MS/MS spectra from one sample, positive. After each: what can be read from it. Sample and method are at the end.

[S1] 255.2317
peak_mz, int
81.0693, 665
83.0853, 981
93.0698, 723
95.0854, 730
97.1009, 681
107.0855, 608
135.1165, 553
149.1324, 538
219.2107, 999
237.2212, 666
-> Ion formula C16H31O2+; adduct and structure open. Likely class: Fatty Acyls. Estimated probability 1.00. RT = 15.5 min.
Peak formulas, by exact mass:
237.2212 C16H29O+ (loss of H2O)
219.2107 C16H27+ (loss of 2 H2O)
135.1165 C10H15+
107.0855 C8H11+
97.1009 C7H13+
95.0854 C7H11+
93.0698 C7H9+
83.0853 C6H11+
81.0693 C6H9+

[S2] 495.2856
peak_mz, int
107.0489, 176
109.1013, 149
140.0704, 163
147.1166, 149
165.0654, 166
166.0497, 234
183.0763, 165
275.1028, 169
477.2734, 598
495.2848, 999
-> C29H39N2O5+; most likely C29H38N2O5 as [M+H]+. No structure assigned. Estimated probability 0.96. RT = 15.7 min.
Possible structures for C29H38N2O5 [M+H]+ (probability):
11% Ikarugamycin epoxide, CCC1C(C)CC2C3CC4C=CC(O)=C5C(=O)NC(CCCNC(=O)C=CCC4C3C3OC3C12)C5=O
6% Xanthobaccin C, CCC1CC2CC3C4CC=CC(=O)NCCCC5NC(=O)C(=C5O)C(=O)C=CC4CC(=O)C3C2C1C
83% none of these
Peak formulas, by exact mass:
495.2848 C29H39N2O5+ (precursor)
477.2734 C29H37N2O4+ (loss of H2O)
275.1028 C14H15N2O4+
183.0763 C8H11N2O3+
166.0497 C8H8NO3+
165.0654 C8H9N2O2+
147.1166 C11H15+
140.0704 C7H10NO2+
109.1013 C8H13+
107.0489 C7H7O+

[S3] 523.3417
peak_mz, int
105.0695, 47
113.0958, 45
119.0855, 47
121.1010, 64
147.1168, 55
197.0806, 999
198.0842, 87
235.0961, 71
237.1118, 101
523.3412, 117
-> Ion formula probably C33H47O5+. Another ion of the same compound would help confirm this. Estimated probability 0.64. RT = 15.5 min.
Peak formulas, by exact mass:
523.3412 C33H47O5+ (precursor)
237.1118 C13H17O4+
235.0961 C13H15O4+
197.0806 C10H13O4+
147.1168 C11H15+
121.1010 C9H13+
119.0855 C9H11+
113.0958 C7H13O+
105.0695 C8H9+

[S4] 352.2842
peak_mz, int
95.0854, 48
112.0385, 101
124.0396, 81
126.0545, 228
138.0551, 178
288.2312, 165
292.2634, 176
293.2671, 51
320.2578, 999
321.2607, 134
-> C21H38NO3+; most likely C21H37NO3 as [M+H]+. No structure assigned. Estimated probability 0.91. RT = 15.6 min.
Peak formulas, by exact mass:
320.2578 C20H34NO2+ (loss of CH4O)
292.2634 C19H34NO+ (loss of C2H4O2)
288.2312 C19H30NO+ (loss of C2H8O2)
138.0551 C7H8NO2+
126.0545 C6H8NO2+
124.0396 C6H6NO2+
112.0385 C5H6NO2+
95.0854 C7H11+

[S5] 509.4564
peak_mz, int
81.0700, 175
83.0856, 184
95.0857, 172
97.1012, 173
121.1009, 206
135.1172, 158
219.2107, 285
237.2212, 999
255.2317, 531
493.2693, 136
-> Ion formula C32H61O4+; adduct and structure open. Estimated probability 0.99. RT = 15.6 min.
Peak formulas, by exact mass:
255.2317 C16H31O2+
237.2212 C16H29O+
219.2107 C16H27+
135.1172 C10H15+
121.1009 C9H13+
97.1012 C7H13+
95.0857 C7H11+
83.0856 C6H11+
81.0700 C6H9+

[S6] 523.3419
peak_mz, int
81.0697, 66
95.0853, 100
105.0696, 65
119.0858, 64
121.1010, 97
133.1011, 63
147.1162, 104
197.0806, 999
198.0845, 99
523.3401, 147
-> Ion formula probably C33H47O5+. Another ion of the same compound would help confirm this. Estimated probability 0.78. RT = 15.7 min.
Peak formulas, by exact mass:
523.3401 C33H47O5+ (precursor)
197.0806 C10H13O4+
147.1162 C11H15+
133.1011 C10H13+
121.1010 C9H13+
119.0858 C9H11+
105.0696 C8H9+
95.0853 C7H11+
81.0697 C6H9+

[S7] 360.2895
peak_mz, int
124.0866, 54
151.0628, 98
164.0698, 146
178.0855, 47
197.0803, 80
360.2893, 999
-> Not annotated. RT = 15.5 min

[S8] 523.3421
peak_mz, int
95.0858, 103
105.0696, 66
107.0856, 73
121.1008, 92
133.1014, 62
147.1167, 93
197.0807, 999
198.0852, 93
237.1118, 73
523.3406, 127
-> Ion formula probably C33H47O5+. Another ion of the same compound would help confirm this. Estimated probability 0.77. RT = 15.7 min.
Peak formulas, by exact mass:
523.3406 C33H47O5+ (precursor)
237.1118 C13H17O4+
197.0807 C10H13O4+
147.1167 C11H15+
133.1014 C10H13+
121.1008 C9H13+
107.0856 C8H11+
105.0696 C8H9+
95.0858 C7H11+

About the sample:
Organism: Pseudoalteromonas
Mass spectrometer: impact II
Study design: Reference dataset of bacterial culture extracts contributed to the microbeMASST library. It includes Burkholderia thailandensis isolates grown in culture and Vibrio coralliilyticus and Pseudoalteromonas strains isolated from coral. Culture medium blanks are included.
Run details: material: bacterial culture from coral isolate; extract: dried (lyophilized) material
